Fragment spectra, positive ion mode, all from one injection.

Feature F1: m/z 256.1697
167.086:999[C13H11+ loss of C4H11NO] 168.089:134 228.102:115 182.097:79[C13H12N+ loss of C4H10O] 210.092:35
Interpretation: Ion formula C17H22NO+; adduct and structure open. (p = 0.99). RT = 3.4 min

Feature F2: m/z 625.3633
344.173:999[C19H24N2O4+•] 180.102:959[C10H14NO2+] 468.250:681[C26H34N3O5+ loss of C8H15NO2] 343.166:448[C19H23N2O4+] 301.155:443[C17H21N2O3+] 593.335:265[C33H45N4O6+ loss of CH4O] 469.253:245 303.172:214[C17H23N2O3+] 70.066:181[C4H8N+] 345.177:169 126.092:155[C7H12NO+] 166.087:147[C9H12NO2+] 181.106:125 289.156:117[C16H21N2O3+] 84.081:115[C5H10N+] 86.097:113[C5H12N+] 168.103:106[C9H14NO2+] 329.151:105[C18H21N2O4+]
Interpretation: Ion C34H49N4O7+, likely [M+H]+ of C34H48N4O7; structure open. Likely class: Tetrapyrroles and derivatives. (p = 0.92). RT = 3.4 min

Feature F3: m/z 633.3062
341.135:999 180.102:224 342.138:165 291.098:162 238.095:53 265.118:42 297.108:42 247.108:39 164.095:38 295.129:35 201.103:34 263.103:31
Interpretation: No confident match or formula. RT = 3.4 min

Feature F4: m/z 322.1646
154.123:999[C9H16NO+ loss of C8H8O4] 123.044:557[C7H7O2+ loss of C10H17NO3] 137.097:271[C9H13O+ loss of C8H11NO4] 168.102:190[C9H14NO2+ loss of C8H10O3] 180.102:143[C10H14NO2+ loss of C7H10O3] 276.160:131[C16H22NO3+ loss of CH2O2] 165.091:120[C10H13O2+ loss of C7H11NO3] 108.081:120[C7H10N+] 182.118:118[C10H16NO2+ loss of C7H8O3] 95.086:106[C7H11+] 200.129:89[C10H18NO3+ loss of C7H6O2] 155.126:82 166.087:74[C9H12NO2+ loss of C8H12O3] 81.034:60[C5H5O+] 109.101:58[C8H13+] 119.086:53[C9H11+] 292.134:50 164.071:47[C9H10NO2+ loss of C8H14O3]
Interpretation: Best formula C17H23NO5 as [M+H]+; not identified further. RT = 3.2 min

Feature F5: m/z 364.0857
140.017:999[C6H6NOS+] 182.027:429[C8H8NO2S+ loss of C9H10O4] 165.055:315[C9H9O3+ loss of C8H9NO3S] 207.113:148 86.097:125[C5H12N+] 120.081:91[C8H10N+] 84.081:90[C5H10N+] 152.071:76[C8H10NO2+] 222.124:64 141.020:62 70.066:61[C4H8N+] 173.129:59 72.081:50[C4H10N+] 149.060:49[C9H9O2+] 81.034:47[C5H5O+] 346.075:47[C17H16NO5S+ loss of H2O] 137.060:41[C8H9O2+] 183.031:37
Interpretation: Ion C17H18NO6S+, likely [M+H]+ of C17H17NO6S; structure open. (p = 0.93). RT = 2.7 min

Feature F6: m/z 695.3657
222.113:999[C12H16NO3+] 293.186:144[C16H25N2O3+] 165.055:127[C9H9O3+] 223.116:126 123.044:92[C7H7O2+] 221.129:40 112.112:34
Interpretation: Ion formula C37H51N4O9+; adduct and structure open. Likely class: Phenols. (p = 0.99). RT = 2.7 min

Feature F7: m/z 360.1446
133.065:999[C9H9O+] 205.050:403[C11H9O4+ loss of C8H13NO2] 177.055:266[C10H9O3+ loss of C9H13NO3] 297.112:216[C18H17O4+ loss of CH5NO2] 222.076:193[C11H12NO4+ loss of C8H10O2] 84.081:190 342.134:174[C19H20NO5+ loss of H2O] 325.108:166[C19H17O5+ loss of H2O + NH3] 86.097:157 235.144:148 206.118:130[C12H16NO2+ loss of C7H6O4] 70.066:111 220.133:99[C13H18NO2+ loss of C6H4O4] 134.069:95 360.144:80[C19H22NO6+ (precursor)] 170.060:78[C11H8NO+ loss of C8H14O5] 126.092:77 81.034:74[C5H5O+]
Interpretation: Ion formula C19H22NO6+; adduct and structure open. (p = 0.92). RT = 3.0 min

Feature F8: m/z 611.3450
180.102:999[C10H14NO2+] 344.173:873[C19H24N2O4+•] 468.250:432[C26H34N3O5+ loss of C7H13NO2] 301.155:399[C17H21N2O3+] 343.166:353[C19H23N2O4+] 86.097:351[C5H12N+] 70.065:286[C4H8N+] 278.154:268[C19H20NO+] 126.092:226[C7H12NO+] 345.177:188 166.086:187[C9H12NO2+] 83.086:186[C6H11+] 593.332:184 84.081:150[C5H10N+] 55.055:149[C4H7+] 303.171:145[C17H23N2O3+] 285.160:135[C17H21N2O2+] 329.151:134[C18H21N2O4+]
Interpretation: Ion C33H47N4O7+, likely [M+H]+ of C33H46N4O7; structure open. Likely class: Tetrapyrroles and derivatives. (p = 0.91). RT = 3.3 min

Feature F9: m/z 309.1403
291.130:999[C19H16FN2+ loss of H2O] 109.045:711[C7H6F+] 262.103:472[C18H13FN+ loss of CH5NO] 166.123:351 292.133:225 309.140:210[C19H18FN2O+ (precursor)] 234.072:142[C16H9FN+ loss of C3H9NO] 116.050:142[C8H6N+ loss of C11H12FNO] 260.087:107[C18H11FN+ loss of CH7NO] 263.107:87 110.060:75[C6H8NO+ loss of C13H10FN] 166.065:70[C12H8N+ loss of C7H10FNO] 110.048:69 291.196:69 194.118:67 116.071:64 240.081:57 81.070:53[C6H9+]
Interpretation: Ion C19H18FN2O+, likely [M+H]+ of C19H17FN2O; structure open. (p = 0.95). RT = 3.2 min.
Ranked candidates: N#Cc1ccc2c(c1)COC2(CCCNCO)c1ccc(F)cc1 as [M+H-H2O]+: 0.11; C=NCCCC1(c2ccc(F)cc2)OCc2cc(C#N)ccc21 as [M+H]+ (in silico): 0.07; something else: 0.82

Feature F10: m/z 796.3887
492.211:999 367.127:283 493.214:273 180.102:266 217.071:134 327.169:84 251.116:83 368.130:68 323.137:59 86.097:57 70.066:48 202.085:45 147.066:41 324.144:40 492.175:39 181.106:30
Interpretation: No confident match or formula. RT = 3.5 min

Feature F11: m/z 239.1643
221.154:999[C14H21O2+ loss of H2O] 123.081:657[C8H11O+ loss of C6H12O2] 203.144:608[C14H19O+ loss of 2 H2O] 93.070:406[C7H9+ loss of C7H14O3] 175.149:391[C13H19+ loss of CH2O2 + H2O] 119.086:384[C9H11+ loss of C5H12O3] 137.097:368[C9H13O+ loss of C5H10O2] 185.133:348[C14H17+ loss of 3 H2O] 198.113:331 121.101:321[C9H13+ loss of C5H10O3] 95.086:313[C7H11+ loss of C7H12O3] 89.060:310 81.070:291[C6H9+ loss of C8H14O3] 224.079:259 239.164:233[C14H23O3+ (precursor)] 133.102:222[C10H13+ loss of C4H10O3] 194.118:217 91.054:191[C7H7+ loss of C7H16O3]
Interpretation: Ion formula C14H23O3+; adduct and structure open. (p = 0.99). RT = 3.4 min

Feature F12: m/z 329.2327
185.118:999[C10H17O3+ loss of C8H16O2] 139.112:622[C9H15O+ loss of C9H18O4] 71.049:382[C4H7O+] 67.055:332[C5H7+] 275.201:312[C18H27O2+ loss of 3 H2O] 121.101:296[C9H13+] 109.101:282[C8H13+] 81.070:278[C6H9+] 125.096:263[C8H13O+] 93.070:259[C7H9+] 107.086:238[C8H11+] 85.065:220[C5H9O+] 293.211:178[C18H29O3+ loss of 2 H2O] 97.101:176[C7H13+] 83.086:170[C6H11+] 149.096:161[C10H13O+ loss of C8H20O4] 79.054:160[C6H7+] 95.086:150[C7H11+]
Interpretation: Ion formula probably C18H33O5+. (p = 0.69). RT = 3.1 min

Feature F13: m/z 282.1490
219.117:999[C17H15+ loss of CH5NO2] 191.086:459[C15H11+ loss of C3H9NO2] 236.144:320[C17H18N+ loss of CH2O2] 91.054:221[C7H7+ loss of C11H13NO2] 178.078:217[C14H10+•] 220.120:174 84.081:151[C5H10N+ loss of C13H10O2] 282.149:119[C18H20NO2+ (precursor)] 192.089:92 121.065:78[C8H9O+ loss of C10H11NO] 247.097:74 265.107:73 264.123:71 70.066:71[C4H8N+] 237.147:67 105.070:63[C8H9+ loss of C10H11NO2] 180.102:59[C10H14NO2+ loss of C8H6] 86.097:55[C5H12N+ loss of C13H8O2]
Interpretation: Ion formula C18H20NO2+; adduct and structure open. (p = 0.99). RT = 2.8 min

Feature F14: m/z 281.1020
179.071:999[C10H11O3+ loss of C4H6O3] 221.081:936[C12H13O4+ loss of C2H4O2] 239.092:633[C12H15O5+ loss of C2H2O] 136.076:177 222.084:143 135.081:135[C9H11O+ loss of C5H6O5] 165.055:102[C9H9O3+ loss of C5H8O3] 180.074:102 281.103:87[C14H17O6+ (precursor)] 240.095:83 182.082:78 263.092:77[C14H15O5+ loss of H2O] 161.060:68[C10H9O2+ loss of C4H8O4] 263.164:68 203.071:65[C12H11O3+ loss of C2H6O3] 195.102:62[C11H15O3+ loss of C3H2O3] 153.055:62[C8H9O3+ loss of C6H8O3] 239.139:59
Interpretation: Ion C14H17O6+, likely [M+H]+ of C14H16O6; structure open. (p = 0.84). RT = 3.3 min

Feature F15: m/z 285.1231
130.066:999[C9H8N+ loss of C7H9NO3] 268.097:336[C16H14NO3+ loss of NH3] 81.034:224[C5H5O+] 223.108:159 84.045:137 208.076:115[C14H10NO+ loss of C2H7NO2] 131.069:90 200.071:87[C12H10NO2+ loss of C4H7NO] 240.134:73 269.101:68 180.081:56[C13H10N+ loss of C3H7NO3] 285.124:42[C16H17N2O3+ (precursor)] 144.081:35[C10H10N+ loss of C6H7NO3] 155.045:34 86.097:33 222.092:31[C15H12NO+ loss of CH5NO2] 70.065:31 84.081:30
Interpretation: C16H16N2O3, [M+H]+: O=C(O)C(Cc1c[nH]c2ccccc12)NCc1ccco1 or an isomer (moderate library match). RT = 2.7 min

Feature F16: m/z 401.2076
276.123:999[C15H18NO4+ loss of C7H11NO] 277.127:156 86.097:113[C5H12N+] 278.102:97[C14H16NO5+ loss of C8H13N] 81.034:86[C5H5O+] 126.092:73[C7H12NO+] 133.065:67[C9H9O+] 216.102:67[C13H14NO2+ loss of C9H15NO3] 137.060:58[C8H9O2+] 180.102:47[C10H14NO2+] 258.113:45[C15H16NO3+ loss of C7H13NO2] 401.208:43[C22H29N2O5+ (precursor)] 230.118:36 124.076:34 95.049:32 72.081:31 93.070:31
Interpretation: Ion formula C22H29N2O5+; adduct and structure open. (p = 0.93). RT = 3.5 min

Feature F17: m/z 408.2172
276.175:999[C20H22N+ loss of C5H8O4] 277.178:254 180.102:236[C10H14NO2+] 231.117:191[C18H15+ loss of C7H15NO4] 73.029:94[C3H5O2+] 126.092:92[C7H12NO+] 84.081:91[C5H10N+] 86.097:84[C5H12N+] 408.217:77[C25H30NO4+ (precursor)] 216.094:71 95.086:71[C7H11+] 58.066:68[C3H8N+] 116.071:62[C5H10NO2+] 96.045:59[C5H6NO+] 149.060:58[C9H9O2+] 372.218:55 81.034:55[C5H5O+] 81.070:52[C6H9+]
Interpretation: Precursor ion composition C25H30NO4+; no structure assigned. RT = 3.5 min

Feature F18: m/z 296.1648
219.117:999[C17H15+ loss of C2H7NO2] 250.159:867[C18H20N+ loss of CH2O2] 191.086:545[C15H11+ loss of C4H11NO2] 178.078:388[C14H10+•] 91.054:312[C7H7+] 193.102:219[C15H13+ loss of C4H9NO2] 220.120:190 296.165:186[C19H22NO2+ (precursor)] 251.163:184 278.154:117[C19H20NO+ loss of H2O] 70.065:103[C4H8N+] 192.089:88 204.094:60 179.080:51 247.112:51[C18H15O+ loss of CH7NO] 229.101:49[C18H13+ loss of CH9NO2] 72.081:44[C4H10N+] 194.105:37
Interpretation: Ion C19H22NO2+, likely [M+H]+ of C19H21NO2; structure open. (p = 0.99). RT = 2.8 min.
Ranked candidates for C19H21NO2 [M+H]+: CNCCCC1(C(=O)O)c2ccccc2Cc2ccccc21 (in silico): 0.08; CNCCCC12OC(c3ccccc31)C(O)c1ccccc12: 0.06; something else: 0.86

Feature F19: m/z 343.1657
343.166:999[C19H23N2O4+ (precursor)] 96.045:897[C5H6NO+] 146.060:379[C9H8NO+ loss of C10H15NO3] 86.097:378[C5H12N+] 120.081:337[C8H10N+] 166.087:179[C9H12NO2+ loss of C10H11NO2] 132.102:170[C6H14NO2+] 72.081:118[C4H10N+] 116.071:98[C5H10NO2+] 192.066:92[C10H10NO3+ loss of C9H13NO] 183.113:87[C9H15N2O2+ loss of C10H8O2] 83.049:61[C5H7O+] 81.034:58[C5H5O+] 70.066:55[C4H8N+] 84.081:52[C5H10N+] 327.099:50 153.091:44[C9H13O2+ loss of C10H10N2O2] 55.055:42[C4H7+]
Interpretation: Ion formula C19H23N2O4+; adduct and structure open. Likely class: Carboxylic acids and derivatives. (p = 0.99). RT = 3.0 min

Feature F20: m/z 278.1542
278.154:999[C19H20NO+ (precursor)] 70.065:882[C4H8N+] 247.112:512[C18H15O+ loss of CH5N] 207.081:214[C15H11O+ loss of C4H9N] 232.088:175[C17H12O+•] 229.101:159[C18H13+ loss of CH7NO] 235.112:96[C17H15O+ loss of C2H5N] 248.115:94 221.096:94[C16H13O+ loss of C3H7N] 219.117:65[C17H15+ loss of C2H5NO] 217.101:42[C17H13+ loss of C2H7NO] 208.084:40 233.092:34 71.069:34 231.081:33 153.070:31 230.105:30 91.054:30
Interpretation: Ion formula C19H20NO+; adduct and structure open. Likely class: Dibenzocycloheptenes. (p = 1.00). RT = 3.3 min

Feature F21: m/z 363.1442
133.065:999[C9H9O+] 153.055:932[C8H9O3+] 195.066:588[C10H11O4+ loss of C9H12O3] 238.108:457 238.144:229 105.070:213[C8H9+] 151.076:180[C9H11O2+] 133.102:177[C10H13+] 309.185:117 134.069:101 170.118:100 271.133:99[C17H19O3+ loss of C2H4O4] 180.102:95 327.196:94 207.066:89[C11H11O4+ loss of C8H12O3] 86.097:87 121.065:85[C8H9O+] 81.070:83[C6H9+]
Interpretation: Ion formula C19H23O7+; adduct and structure open. (p = 0.94). RT = 3.5 min

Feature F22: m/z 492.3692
474.358:999[C29H48NO4+ loss of H2O] 180.102:491[C10H14NO2+] 128.071:424[C6H10NO2+] 86.097:339[C5H12N+] 475.361:335 120.081:231[C8H10N+] 188.086:189 184.074:154[C9H12O4+•] 144.081:146[C10H10N+] 151.039:95[C8H7O3+] 271.096:94 81.034:93[C5H5O+] 84.081:93[C5H10N+] 217.097:88 72.081:80[C4H10N+] 289.108:79 303.171:78 70.066:69[C4H8N+]
Interpretation: Ion formula probably C29H50NO5+. (p = 0.82). RT = 3.2 min

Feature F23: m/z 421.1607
89.060:999[C4H9O2+] 318.121:783[C16H18N2O5+•] 84.081:581[C5H10N+] 403.150:545[C20H23N2O7+ loss of H2O] 133.086:416[C6H13O3+] 288.111:411[C15H16N2O4+•] 303.098:381[C15H15N2O5+ loss of C5H10O3] 70.066:356[C4H8N+] 292.227:325 87.044:277[C4H7O2+] 86.097:260[C5H12N+] 258.100:259[C14H14N2O3+•] 243.077:258[C13H11N2O3+ loss of C7H14O5] 180.102:218[C10H14NO2+] 69.034:207[C4H5O+] 371.124:193[C19H19N2O6+ loss of CH6O2] 130.087:176[C6H12NO2+] 81.034:174[C5H5O+]
Interpretation: C20H25N2O8+ fits the precursor and fragments; [M+H]+ of C20H24N2O8. Structure not assigned. RT = 2.9 min

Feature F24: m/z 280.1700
250.159:999[C18H20N+ loss of CH2O] 219.117:357[C17H15+ loss of C2H7NO] 251.163:210 191.086:131[C15H11+ loss of C4H11NO] 178.078:77 91.054:73[C7H7+ loss of C12H15NO] 220.120:68 193.102:44[C15H13+ loss of C4H9NO]
Interpretation: Ion C19H22NO+, likely [M+H]+ of C19H21NO; structure open. (p = 0.95). RT = 3.2 min

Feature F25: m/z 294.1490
294.149:999[C19H20NO2+ (precursor)] 70.065:805[C4H8N+] 107.049:601[C7H7O+ loss of C12H13NO] 188.071:561[C11H10NO2+ loss of C8H10] 263.107:511[C18H15O2+ loss of CH5N] 245.096:398[C18H13O+ loss of CH7NO] 217.101:307[C17H13+ loss of C2H7NO2] 180.102:238[C10H14NO2+ loss of C9H6] 146.060:238[C9H8NO+ loss of C10H12O] 223.076:226[C15H11O2+ loss of C4H9N] 84.081:149[C5H10N+] 123.044:136[C7H7O2+ loss of C12H13N] 86.097:120[C5H12N+] 237.091:118[C16H13O2+ loss of C3H7N] 102.092:110[C5H12NO+ loss of C14H8O] 152.107:100[C9H14NO+ loss of C10H6O] 246.100:83 264.110:79
Interpretation: Ion formula probably C19H20NO2+. (p = 0.89). RT = 2.9 min

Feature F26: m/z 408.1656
355.118:999[C20H19O6+ loss of 2 H2O + NH3] 313.107:497[C18H17O5+ loss of C2H9NO3] 356.121:229 282.134:208[C14H20NO5+ loss of C6H6O3] 373.129:165[C20H21O7+ loss of H2O + NH3] 314.111:99 281.081:89[C17H13O4+ loss of C3H13NO4] 276.069:71 180.102:67[C10H14NO2+] 271.097:61[C16H15O4+ loss of C4H11NO4] 123.044:47[C7H7O2+] 264.123:44[C14H18NO4+ loss of C6H8O4] 374.132:42 88.039:40 86.097:40 283.138:39 194.118:38 193.032:34
Interpretation: Ion formula C20H26NO8+; adduct and structure open. (p = 0.98). RT = 3.3 min

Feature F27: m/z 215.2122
86.097:999[C5H12N+ loss of C7H15NO] 215.212:860[C12H27N2O+ (precursor)] 198.186:387[C12H24NO+ loss of NH3] 100.076:191[C5H10NO+ loss of C7H17N] 103.123:110[C5H15N2+ loss of C7H12O] 72.081:100[C4H10N+ loss of C8H17NO] 117.103:98[C5H13N2O+ loss of C7H14] 113.096:84[C7H13O+ loss of C5H14N2] 133.102:81 85.101:73[C6H13+ loss of C6H14N2O] 199.190:70 155.070:68 87.100:61 70.066:60[C4H8N+ loss of C8H19NO] 142.123:59[C8H16NO+ loss of C4H11N] 156.138:50[C9H18NO+ loss of C3H9N] 91.890:47 69.070:46[C5H9+ loss of C7H18N2O]
Interpretation: Ion C12H27N2O+, likely [M+H]+ of C12H26N2O; structure open. Likely class: Carboximidic acids and derivatives. (p = 0.93). RT = 2.8 min

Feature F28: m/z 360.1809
133.065:999[C9H9O+] 360.181:792[C20H26NO5+ (precursor)] 235.144:275 86.097:268[C5H12N+] 206.118:251[C12H16NO2+ loss of C8H10O3] 150.092:234[C9H12NO+] 342.170:190[C20H24NO4+ loss of H2O] 325.144:178[C20H21O4+ loss of H2O + NH3] 204.102:162[C12H14NO2+ loss of C8H12O3] 218.118:160[C13H16NO2+ loss of C7H10O3] 205.087:159[C12H13O3+ loss of C8H13NO2] 175.076:151[C11H11O2+ loss of C9H15NO3] 222.113:149[C12H16NO3+ loss of C8H10O2] 187.145:141 210.113:141[C11H16NO3+ loss of C9H10O2] 343.154:124[C20H23O5+ loss of NH3] 84.081:120[C5H10N+] 109.065:115[C7H9O+]
Interpretation: Ion formula probably C20H26NO5+. (p = 0.70). RT = 3.0 min

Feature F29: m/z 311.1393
188.071:999[C11H10NO2+ loss of C7H9NO] 107.049:768[C7H7O+] 146.060:239[C9H8NO+ loss of C9H11NO2] 294.113:211[C18H16NO3+ loss of NH3] 168.102:143 189.074:135 124.076:124 108.053:57 166.087:47 295.116:43 144.081:40[C10H10N+ loss of C8H9NO3]
Interpretation: C18H18N2O3, [M+H]+: O=C(O)C(Cc1c[nH]c2ccccc12)NCc1ccccc1O or an isomer (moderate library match). RT = 3.0 min

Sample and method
Organism or sample type: Homo sapiens
Instrument: Q Exactive
Study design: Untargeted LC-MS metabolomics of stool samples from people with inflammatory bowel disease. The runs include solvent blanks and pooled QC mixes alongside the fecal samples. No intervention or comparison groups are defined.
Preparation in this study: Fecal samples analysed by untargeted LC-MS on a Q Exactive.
Material: feces
Clinical group: inflammatory bowel disease
Project: IBD Stool Samples Metabolomics
MassIVE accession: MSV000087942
